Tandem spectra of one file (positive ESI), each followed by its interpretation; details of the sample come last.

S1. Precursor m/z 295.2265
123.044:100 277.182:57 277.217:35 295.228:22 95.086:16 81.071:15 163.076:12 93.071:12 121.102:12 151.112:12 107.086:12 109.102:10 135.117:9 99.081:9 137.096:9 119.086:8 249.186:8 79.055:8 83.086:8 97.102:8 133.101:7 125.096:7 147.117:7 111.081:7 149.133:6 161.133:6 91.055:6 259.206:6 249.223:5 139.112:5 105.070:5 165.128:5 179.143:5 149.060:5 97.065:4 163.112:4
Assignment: Fragment formulas: 277.217 C18H29O2+, 123.044 C7H7O2+, 95.086 C7H11+, 81.071 C6H9+. The ion is C18H31O3+. Observed at 7.6 min.

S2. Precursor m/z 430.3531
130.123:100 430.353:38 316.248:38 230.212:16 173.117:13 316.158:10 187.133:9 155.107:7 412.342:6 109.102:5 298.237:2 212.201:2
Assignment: Main product ions: 316.248 C17H34NO4+, 130.123 C7H16NO+. Tentative composition C24H48NO5+. Observed at 7.6 min.

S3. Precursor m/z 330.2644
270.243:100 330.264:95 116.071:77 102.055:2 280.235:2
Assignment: Main product ions: 270.243 C16H32NO2+, 116.071 C5H10NO2+. The ion is C18H36NO4+. Class: Carboxylic acids and derivatives. Observed at 7.6 min.
Structure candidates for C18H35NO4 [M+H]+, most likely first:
- 3-[2-carboxyethyl(dodecyl)amino]propanoic acid, CCCCCCCCCCCCN(CCC(=O)O)CCC(=O)O (7%)
- CCCCCCCCCCCCNC(C(=O)O)C(C)OC(C)=O (5%)
- other (88%)

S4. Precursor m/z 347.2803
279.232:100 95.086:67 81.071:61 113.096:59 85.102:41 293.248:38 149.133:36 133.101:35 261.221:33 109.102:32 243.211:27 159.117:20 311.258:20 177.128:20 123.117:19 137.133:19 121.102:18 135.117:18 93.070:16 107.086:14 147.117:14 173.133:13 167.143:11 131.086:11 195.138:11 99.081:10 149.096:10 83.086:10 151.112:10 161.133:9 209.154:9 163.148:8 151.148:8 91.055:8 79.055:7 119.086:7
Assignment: Peaks explained: 279.232 C18H31O2+, 113.096 C7H13O+, 95.086 C7H11+, 81.071 C6H9+. Likely formula C19H38O5 ([M+H]+, ion C19H39O5+). Class: Fatty Acyls. Observed at 7.6 min.
Structure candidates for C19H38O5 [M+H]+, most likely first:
- methyl (9S,12S,13S)-9,12,13-trihydroxyoctadecanoate, CCCCCC(O)C(O)CCC(O)CCCCCCCC(=O)OC (30%)
- methyl 9,10,13-trihydroxyoctadecanoate, CCCCCC(O)CCC(O)C(O)CCCCCCCC(=O)OC (5%)
- methyl 9,10,12-trihydroxyoctadecanoate, CCCCCCC(O)CC(O)C(O)CCCCCCCC(=O)OC (3%)
- CCCCCC(O)C(O)CC(O)CCCCCCCCC(=O)OC (in silico) (3%)
- other (59%)

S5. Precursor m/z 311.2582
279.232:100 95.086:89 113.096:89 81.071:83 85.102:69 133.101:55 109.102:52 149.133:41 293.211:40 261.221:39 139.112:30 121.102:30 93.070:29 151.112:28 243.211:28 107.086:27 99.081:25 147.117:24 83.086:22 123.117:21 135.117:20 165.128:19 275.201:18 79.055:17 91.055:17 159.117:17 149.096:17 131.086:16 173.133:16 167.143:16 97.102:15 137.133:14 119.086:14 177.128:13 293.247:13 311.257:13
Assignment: Assigned ions: 279.232 C18H31O2+, 113.096 C7H13O+, 95.086 C7H11+, 81.071 C6H9+. The ion is C19H35O3+. Observed at 7.6 min.

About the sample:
Species: Mus musculus
Instrument: Q Exactive
Preparation in this study: Extraction with Phree phospholipid removal kit; LC-MS/MS on Q Exactive.
Study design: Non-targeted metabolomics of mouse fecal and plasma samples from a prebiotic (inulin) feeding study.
Treatment: inulin prebiotic
Material: feces
Extract: Phree phospholipid removal kit
Title: Plasma and Fecal Samples
MassIVE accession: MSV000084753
